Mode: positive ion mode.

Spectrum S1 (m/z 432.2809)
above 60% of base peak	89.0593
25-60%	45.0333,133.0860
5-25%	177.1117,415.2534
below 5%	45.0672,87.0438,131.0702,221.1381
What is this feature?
[M+NH4]+ of C18H38O10: Nonaethylene glycol, OCCOCCOCCOCCOCCOCCOCCOCCOCCO, or an isomer much like it. Likely class: Organooxygen compounds. Retention time: 27 s.
Peak formulas, by exact mass: 45.0333 C2H5O+ | 89.0593 C4H9O2+ | 133.0860 C6H13O3+ | 177.1117 C8H17O4+ | 415.2534 C18H39O10+ loss of NH3
Possible structures for C18H38O10 [M+NH4]+ (probability): Nonaethylene glycol, OCCOCCOCCOCCOCCOCCOCCOCCOCCO 0.43 | other 0.57

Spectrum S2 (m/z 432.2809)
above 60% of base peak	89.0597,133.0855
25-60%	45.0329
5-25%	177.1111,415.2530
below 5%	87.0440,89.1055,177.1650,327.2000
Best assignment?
[M+NH4]+ of C18H38O10: Nonaethylene glycol, OCCOCCOCCOCCOCCOCCOCCOCCOCCO, or an isomer much like it. Retention time: 32 s.
Peak formulas, by exact mass: 45.0329 C2H5O+ | 87.0440 C4H7O2+ | 89.0597 C4H9O2+ | 133.0855 C6H13O3+ | 177.1111 C8H17O4+ | 415.2530 C18H39O10+ loss of NH3
Possible structures for C18H38O10 [M+NH4]+ (probability): Nonaethylene glycol, OCCOCCOCCOCCOCCOCCOCCOCCOCCO 0.43 | other 0.57

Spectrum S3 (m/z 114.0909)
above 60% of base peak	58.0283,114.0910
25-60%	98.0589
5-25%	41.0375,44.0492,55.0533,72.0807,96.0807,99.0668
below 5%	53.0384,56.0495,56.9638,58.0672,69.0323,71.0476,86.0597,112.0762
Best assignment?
The ion is C6H12NO+. Retention time: 40 s.
Peak formulas, by exact mass: 41.0375 C3H5+ loss of C3H7NO | 44.0492 C2H6N+ loss of C4H6O | 55.0533 C4H7+ loss of C2H5NO | 58.0283 C2H4NO+ loss of C4H8 | 72.0807 C4H10N+ loss of C2H2O | 96.0807 C6H10N+ loss of H2O | 98.0589 C5H8NO+ loss of CH4 | 114.0910 precursor

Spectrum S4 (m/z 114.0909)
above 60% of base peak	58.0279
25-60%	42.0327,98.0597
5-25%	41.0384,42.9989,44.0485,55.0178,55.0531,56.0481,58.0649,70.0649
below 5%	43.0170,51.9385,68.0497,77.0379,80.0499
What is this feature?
C6H12NO+; most likely C6H11NO as [M+H]+. No structure assigned. Retention time: 41 s.
Peak formulas, by exact mass: 41.0384 C3H5+ loss of C3H7NO | 42.0327 C2H4N+ loss of C4H8O | 44.0485 C2H6N+ loss of C4H6O | 55.0178 C3H3O+ loss of C3H9N | 55.0531 C4H7+ loss of C2H5NO | 56.0481 C3H6N+ loss of C3H6O | 58.0279 C2H4NO+ loss of C4H8 | 58.0649 C3H8N+ loss of C3H4O | 68.0497 C4H6N+ loss of C2H6O | 70.0649 C4H8N+ loss of C2H4O | 80.0499 C5H6N+ loss of CH6O | 98.0597 C5H8NO+ loss of CH4
Possible structures for C6H11NO [M+H]+ (probability): 1,3-dimethylpyrrolidin-2-one, CC1CCN(C)C1=O 0.13 | 1,5-dimethylpyrrolidin-2-one, CC1CCC(=O)N1C 0.05 | other 0.82

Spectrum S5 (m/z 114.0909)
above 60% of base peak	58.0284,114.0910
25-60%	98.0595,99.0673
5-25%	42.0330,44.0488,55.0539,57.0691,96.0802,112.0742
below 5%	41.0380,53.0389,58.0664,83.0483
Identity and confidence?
The ion is C6H12NO+. Retention time: 45 s.
Peak formulas, by exact mass: 42.0330 C2H4N+ loss of C4H8O | 44.0488 C2H6N+ loss of C4H6O | 55.0539 C4H7+ loss of C2H5NO | 57.0691 C4H9+ loss of C2H3NO | 58.0284 C2H4NO+ loss of C4H8 | 96.0802 C6H10N+ loss of H2O | 98.0595 C5H8NO+ loss of CH4 | 114.0910 precursor

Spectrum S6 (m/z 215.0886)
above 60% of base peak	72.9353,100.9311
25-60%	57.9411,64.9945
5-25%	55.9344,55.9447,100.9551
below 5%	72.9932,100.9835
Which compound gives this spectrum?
Not annotated. Retention time: 46 s.

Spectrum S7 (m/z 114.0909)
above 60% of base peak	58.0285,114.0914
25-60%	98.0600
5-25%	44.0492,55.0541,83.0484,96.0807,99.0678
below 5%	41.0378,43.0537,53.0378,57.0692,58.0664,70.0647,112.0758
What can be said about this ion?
C6H12NO+; most likely C6H11NO as [M+H]+. No structure assigned. Retention time: 47 s.
Peak formulas, by exact mass: 44.0492 C2H6N+ loss of C4H6O | 55.0541 C4H7+ loss of C2H5NO | 57.0692 C4H9+ loss of C2H3NO | 58.0285 C2H4NO+ loss of C4H8 | 70.0647 C4H8N+ loss of C2H4O | 83.0484 C5H7O+ loss of CH5N | 96.0807 C6H10N+ loss of H2O | 98.0600 C5H8NO+ loss of CH4 | 114.0914 precursor
Possible structures for C6H11NO [M+H]+ (probability): 1,3-dimethylpyrrolidin-2-one, CC1CCN(C)C1=O 0.31 | other 0.69

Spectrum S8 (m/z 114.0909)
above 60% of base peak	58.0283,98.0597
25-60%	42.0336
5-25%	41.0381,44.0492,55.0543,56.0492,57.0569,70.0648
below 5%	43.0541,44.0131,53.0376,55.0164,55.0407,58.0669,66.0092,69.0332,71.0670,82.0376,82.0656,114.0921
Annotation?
C6H12NO+; most likely C6H11NO as [M+H]+. No structure assigned. Retention time: 47 s.
Peak formulas, by exact mass: 41.0381 C3H5+ loss of C3H7NO | 42.0336 C2H4N+ loss of C4H8O | 43.0541 C3H7+ loss of C3H5NO | 44.0492 C2H6N+ loss of C4H6O | 53.0376 C4H5+ loss of C2H7NO | 55.0543 C4H7+ loss of C2H5NO | 56.0492 C3H6N+ loss of C3H6O | 58.0283 C2H4NO+ loss of C4H8 | 70.0648 C4H8N+ loss of C2H4O | 98.0597 C5H8NO+ loss of CH4 | 114.0921 precursor
Possible structures for C6H11NO [M+H]+ (probability): 1,3-dimethylpyrrolidin-2-one, CC1CCN(C)C1=O 0.13 | 1,5-dimethylpyrrolidin-2-one, CC1CCC(=O)N1C 0.05 | other 0.82

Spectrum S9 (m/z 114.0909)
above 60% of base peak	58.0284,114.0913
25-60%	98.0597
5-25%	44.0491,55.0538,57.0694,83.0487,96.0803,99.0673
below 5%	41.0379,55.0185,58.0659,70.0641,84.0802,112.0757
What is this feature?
The ion is C6H12NO+. Retention time: 50 s.
Peak formulas, by exact mass: 41.0379 C3H5+ loss of C3H7NO | 44.0491 C2H6N+ loss of C4H6O | 55.0538 C4H7+ loss of C2H5NO | 57.0694 C4H9+ loss of C2H3NO | 58.0284 C2H4NO+ loss of C4H8 | 58.0659 C3H8N+ loss of C3H4O | 83.0487 C5H7O+ loss of CH5N | 96.0803 C6H10N+ loss of H2O | 98.0597 C5H8NO+ loss of CH4 | 114.0913 precursor

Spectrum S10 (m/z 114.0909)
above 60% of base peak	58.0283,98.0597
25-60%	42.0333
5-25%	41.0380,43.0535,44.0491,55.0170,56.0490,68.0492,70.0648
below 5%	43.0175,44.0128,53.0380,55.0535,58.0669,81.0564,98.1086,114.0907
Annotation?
C6H12NO+; most likely C6H11NO as [M+H]+. No structure assigned. Retention time: 51 s.
Peak formulas, by exact mass: 41.0380 C3H5+ loss of C3H7NO | 42.0333 C2H4N+ loss of C4H8O | 43.0535 C3H7+ loss of C3H5NO | 44.0128 CH2NO+ loss of C5H10 | 44.0491 C2H6N+ loss of C4H6O | 55.0170 C3H3O+ loss of C3H9N | 56.0490 C3H6N+ loss of C3H6O | 58.0283 C2H4NO+ loss of C4H8 | 68.0492 C4H6N+ loss of C2H6O | 70.0648 C4H8N+ loss of C2H4O | 98.0597 C5H8NO+ loss of CH4 | 114.0907 precursor
Possible structures for C6H11NO [M+H]+ (probability): 1,3-dimethylpyrrolidin-2-one, CC1CCN(C)C1=O 0.13 | 1,5-dimethylpyrrolidin-2-one, CC1CCC(=O)N1C 0.05 | other 0.82

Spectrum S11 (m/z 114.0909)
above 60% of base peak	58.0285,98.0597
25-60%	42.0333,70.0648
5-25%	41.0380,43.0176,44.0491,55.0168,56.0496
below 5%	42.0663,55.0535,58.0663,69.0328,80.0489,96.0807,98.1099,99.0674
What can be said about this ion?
C6H12NO+; most likely C6H11NO as [M+H]+. No structure assigned. Retention time: 53 s.
Peak formulas, by exact mass: 41.0380 C3H5+ loss of C3H7NO | 42.0333 C2H4N+ loss of C4H8O | 43.0176 C2H3O+ loss of C4H9N | 44.0491 C2H6N+ loss of C4H6O | 55.0168 C3H3O+ loss of C3H9N | 55.0535 C4H7+ loss of C2H5NO | 56.0496 C3H6N+ loss of C3H6O | 58.0285 C2H4NO+ loss of C4H8 | 70.0648 C4H8N+ loss of C2H4O | 98.0597 C5H8NO+ loss of CH4
Possible structures for C6H11NO [M+H]+ (probability): 1,3-dimethylpyrrolidin-2-one, CC1CCN(C)C1=O 0.13 | 1,5-dimethylpyrrolidin-2-one, CC1CCC(=O)N1C 0.05 | other 0.82

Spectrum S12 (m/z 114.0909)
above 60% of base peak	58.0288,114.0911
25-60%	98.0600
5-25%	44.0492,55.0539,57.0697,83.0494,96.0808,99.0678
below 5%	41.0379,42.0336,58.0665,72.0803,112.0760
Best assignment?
C6H12NO+; most likely C6H11NO as [M+H]+. No structure assigned. Retention time: 55 s.
Peak formulas, by exact mass: 44.0492 C2H6N+ loss of C4H6O | 55.0539 C4H7+ loss of C2H5NO | 57.0697 C4H9+ loss of C2H3NO | 58.0288 C2H4NO+ loss of C4H8 | 83.0494 C5H7O+ loss of CH5N | 96.0808 C6H10N+ loss of H2O | 98.0600 C5H8NO+ loss of CH4 | 114.0911 precursor
Possible structures for C6H11NO [M+H]+ (probability): 1,3-dimethylpyrrolidin-2-one, CC1CCN(C)C1=O 0.31 | other 0.69

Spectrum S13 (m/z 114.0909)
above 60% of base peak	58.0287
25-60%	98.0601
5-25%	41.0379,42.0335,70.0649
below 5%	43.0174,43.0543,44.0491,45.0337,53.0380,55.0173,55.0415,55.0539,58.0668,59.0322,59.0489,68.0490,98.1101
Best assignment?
C6H12NO+; most likely C6H11NO as [M+H]+. No structure assigned. Retention time: 56 s.
Peak formulas, by exact mass: 41.0379 C3H5+ loss of C3H7NO | 42.0335 C2H4N+ loss of C4H8O | 58.0287 C2H4NO+ loss of C4H8 | 70.0649 C4H8N+ loss of C2H4O | 98.0601 C5H8NO+ loss of CH4
Possible structures for C6H11NO [M+H]+ (probability): 1,3-dimethylpyrrolidin-2-one, CC1CCN(C)C1=O 0.13 | 1,5-dimethylpyrrolidin-2-one, CC1CCC(=O)N1C 0.05 | other 0.82

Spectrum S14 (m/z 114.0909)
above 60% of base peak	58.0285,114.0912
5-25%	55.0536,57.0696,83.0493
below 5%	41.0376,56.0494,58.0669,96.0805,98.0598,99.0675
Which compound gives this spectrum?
The ion is C6H12NO+. Retention time: 59 s.
Peak formulas, by exact mass: 41.0376 C3H5+ loss of C3H7NO | 55.0536 C4H7+ loss of C2H5NO | 57.0696 C4H9+ loss of C2H3NO | 58.0285 C2H4NO+ loss of C4H8 | 83.0493 C5H7O+ loss of CH5N | 98.0598 C5H8NO+ loss of CH4 | 114.0912 precursor

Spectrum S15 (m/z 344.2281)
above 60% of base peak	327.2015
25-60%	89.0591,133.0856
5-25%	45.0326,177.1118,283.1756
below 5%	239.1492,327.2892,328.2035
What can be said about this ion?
heptaethylene glycol, OCCOCCOCCOCCOCCOCCOCCO; C14H30O8, [M+NH4]+. No standard was run. Retention time: 64 s.
Peak formulas, by exact mass: 45.0326 C2H5O+ | 89.0591 C4H9O2+ from *CCOCCO | 133.0856 C6H13O3+ from *CCOCCOCCO | 177.1118 C8H17O4+ from *CCOCCOCCOCCO | 283.1756 C12H27O7+ from *OCCOCCOCCOCCOCCOCCO | 327.2015 C14H31O8+ loss of NH3
Possible structures for C14H30O8 [M+NH4]+ (probability): heptaethylene glycol, OCCOCCOCCOCCOCCOCCOCCO 0.96 | other 0.04

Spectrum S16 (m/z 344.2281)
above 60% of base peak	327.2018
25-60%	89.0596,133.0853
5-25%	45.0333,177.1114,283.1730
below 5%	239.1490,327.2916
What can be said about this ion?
heptaethylene glycol, OCCOCCOCCOCCOCCOCCOCCO; C14H30O8, [M+NH4]+. No standard was run. Retention time: 66 s.
Peak formulas, by exact mass: 45.0333 C2H5O+ | 89.0596 C4H9O2+ from *CCOCCO | 133.0853 C6H13O3+ from *CCOCCOCCO | 177.1114 C8H17O4+ from *CCOCCOCCOCCO | 239.1490 C10H23O6+ from *OCCOCCOCCOCCOCCO | 283.1730 C12H27O7+ from *OCCOCCOCCOCCOCCOCCO | 327.2018 C14H31O8+ loss of NH3
Possible structures for C14H30O8 [M+NH4]+ (probability): heptaethylene glycol, OCCOCCOCCOCCOCCOCCOCCO 0.96 | other 0.04

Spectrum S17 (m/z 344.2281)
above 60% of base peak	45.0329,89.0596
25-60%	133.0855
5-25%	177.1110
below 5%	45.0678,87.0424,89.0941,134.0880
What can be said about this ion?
heptaethylene glycol, OCCOCCOCCOCCOCCOCCOCCO; C14H30O8, [M+NH4]+. No standard was run. Retention time: 66 s.
Peak formulas, by exact mass: 45.0329 C2H5O+ | 89.0596 C4H9O2+ from *CCOCCO | 133.0855 C6H13O3+ from *CCOCCOCCO | 177.1110 C8H17O4+ from *CCOCCOCCOCCO
Possible structures for C14H30O8 [M+NH4]+ (probability): heptaethylene glycol, OCCOCCOCCOCCOCCOCCOCCO 0.96 | other 0.04

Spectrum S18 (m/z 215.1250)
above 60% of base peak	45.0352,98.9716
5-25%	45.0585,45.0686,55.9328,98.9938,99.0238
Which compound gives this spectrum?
No confident match or formula. Retention time: 70 s.

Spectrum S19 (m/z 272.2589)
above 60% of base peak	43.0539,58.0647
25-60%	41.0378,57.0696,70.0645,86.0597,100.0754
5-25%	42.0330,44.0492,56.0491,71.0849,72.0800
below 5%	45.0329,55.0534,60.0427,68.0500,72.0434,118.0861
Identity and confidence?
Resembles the [M+H]+ spectrum of 4-Dodecylmorpholine (CCCCCCCCCCCCN1CCOCC1, m/z 256.2635); the precursor differs by +O. That gives C16H33NO2 ([M+H]+). The scaffold is a hypothesis. Retention time: 98 s.
Peak formulas, by exact mass: 41.0378 C3H5+ | 42.0330 C2H4N+ | 43.0539 C3H7+ | 44.0492 C2H6N+ | 45.0329 C2H5O+ | 55.0534 C4H7+ | 57.0696 C4H9+ | 58.0647 C3H8N+ | 68.0500 C4H6N+ | 70.0645 C4H8N+ | 71.0849 C5H11+ | 86.0597 C4H8NO+ | 118.0861 C5H12NO2+

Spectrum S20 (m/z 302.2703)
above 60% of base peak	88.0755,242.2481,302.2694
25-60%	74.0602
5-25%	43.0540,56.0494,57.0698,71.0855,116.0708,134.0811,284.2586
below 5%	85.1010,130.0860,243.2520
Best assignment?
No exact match. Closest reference: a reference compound, CCCCCCCCCCCCCNC(CO)C(=O)O ([M+H]+ 288.2533), shifted by +14.0157 (+CH2). Likely C17H35NO3, observed as [M+H]+. The scaffold is a hypothesis. Retention time: 100 s.
Peak formulas, by exact mass: 56.0494 C3H6N+ | 57.0698 C4H9+ | 71.0855 C5H11+ | 74.0602 C3H8NO+ | 85.1010 C6H13+ | 88.0755 C4H10NO+ | 242.2481 C15H32NO+ loss of C2H4O2 | 284.2586 C17H34NO2+ loss of H2O | 302.2694 precursor

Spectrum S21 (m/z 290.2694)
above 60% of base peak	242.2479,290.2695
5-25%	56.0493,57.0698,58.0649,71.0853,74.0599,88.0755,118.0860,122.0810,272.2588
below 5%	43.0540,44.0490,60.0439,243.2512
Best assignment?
C16H36NO3+; most likely C16H35NO3 as [M+H]+. No structure assigned. Likely class: Organonitrogen compounds. Retention time: 100 s.
Peak formulas, by exact mass: 43.0540 C3H7+ | 56.0493 C3H6N+ | 57.0698 C4H9+ | 58.0649 C3H8N+ | 71.0853 C5H11+ | 74.0599 C3H8NO+ | 88.0755 C4H10NO+ | 118.0860 C5H12NO2+ | 122.0810 C4H12NO3+ | 242.2479 C15H32NO+ loss of CH4O2 | 272.2588 C16H34NO2+ loss of H2O | 290.2695 precursor
Possible structures for C16H35NO3 [M+H]+ (probability): N,N-bis(2-hydroxyethyl)dodecan-1-amine oxide, CCCCCCCCCCCC[N+]([O-])(CCO)CCO 0.49 | other 0.51

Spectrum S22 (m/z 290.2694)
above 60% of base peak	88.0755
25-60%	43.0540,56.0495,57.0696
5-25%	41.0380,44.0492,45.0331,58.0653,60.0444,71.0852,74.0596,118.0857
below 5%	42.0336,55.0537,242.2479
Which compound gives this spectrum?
The ion is C16H36NO3+. Retention time: 100 s.
Peak formulas, by exact mass: 41.0380 C3H5+ | 43.0540 C3H7+ | 44.0492 C2H6N+ | 45.0331 C2H5O+ | 56.0495 C3H6N+ | 57.0696 C4H9+ | 58.0653 C3H8N+ | 60.0444 C2H6NO+ | 71.0852 C5H11+ | 74.0596 C3H8NO+ | 88.0755 C4H10NO+ | 118.0857 C5H12NO2+

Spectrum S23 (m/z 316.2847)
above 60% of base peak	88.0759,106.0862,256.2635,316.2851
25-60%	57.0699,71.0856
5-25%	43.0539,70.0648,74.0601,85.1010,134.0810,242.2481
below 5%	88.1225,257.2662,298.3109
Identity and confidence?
C18H38NO3+; most likely C18H37NO3 as [M+H]+. No structure assigned. Retention time: 101 s.
Peak formulas, by exact mass: 43.0539 C3H7+ | 57.0699 C4H9+ | 70.0648 C4H8N+ | 71.0856 C5H11+ | 74.0601 C3H8NO+ | 85.1010 C6H13+ | 88.0759 C4H10NO+ | 106.0862 C4H12NO2+ | 134.0810 C5H12NO3+ | 242.2481 C15H32NO+ loss of C3H6O2 | 256.2635 C16H34NO+ loss of C2H4O2 | 316.2851 precursor
Possible structures for C18H37NO3 [M+H]+ (probability): N,N-bis(2-hydroxyethyl)tetradecanamide, CCCCCCCCCCCCCC(=O)N(CCO)CCO 0.25 | other 0.75

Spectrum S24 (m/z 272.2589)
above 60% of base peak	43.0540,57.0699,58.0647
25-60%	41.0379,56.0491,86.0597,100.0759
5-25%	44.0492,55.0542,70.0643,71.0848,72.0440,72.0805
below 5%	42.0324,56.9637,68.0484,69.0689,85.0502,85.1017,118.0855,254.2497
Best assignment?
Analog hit: 4-Dodecylmorpholine | CCCCCCCCCCCCN1CCOCC1 | [M+H]+ | delta +15.9949 | +O. Formula C16H33NO2, [M+H]+. The link is tentative. Retention time: 101 s.
Peak formulas, by exact mass: 41.0379 C3H5+ | 43.0540 C3H7+ | 44.0492 C2H6N+ | 55.0542 C4H7+ | 57.0699 C4H9+ | 58.0647 C3H8N+ | 68.0484 C4H6N+ | 70.0643 C4H8N+ | 71.0848 C5H11+ | 86.0597 C4H8NO+ | 118.0855 C5H12NO2+

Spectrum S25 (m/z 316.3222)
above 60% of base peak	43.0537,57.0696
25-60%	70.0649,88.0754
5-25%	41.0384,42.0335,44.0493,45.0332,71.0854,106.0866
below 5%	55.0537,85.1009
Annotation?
C19H42NO2+; most likely C19H41NO2 as [M+H]+. No structure assigned. Likely class: Organonitrogen compounds. Retention time: 103 s.
Peak formulas, by exact mass: 41.0384 C3H5+ | 42.0335 C2H4N+ | 43.0537 C3H7+ | 44.0493 C2H6N+ | 45.0332 C2H5O+ | 57.0696 C4H9+ | 70.0649 C4H8N+ | 71.0854 C5H11+ | 88.0754 C4H10NO+ | 106.0866 C4H12NO2+
Possible structures for C19H41NO2 [M+H]+ (probability): 2-[2-hydroxyethyl(pentadecyl)amino]ethanol, CCCCCCCCCCCCCCCN(CCO)CCO 0.44 | 2-[2-hydroxyethyl(13-methyltetradecyl)amino]ethanol, CC(C)CCCCCCCCCCCCN(CCO)CCO 0.04 | other 0.52

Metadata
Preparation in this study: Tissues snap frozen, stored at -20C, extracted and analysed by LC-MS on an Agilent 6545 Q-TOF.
This injection: run type: standard
Title: Thapsia Chemical Defense
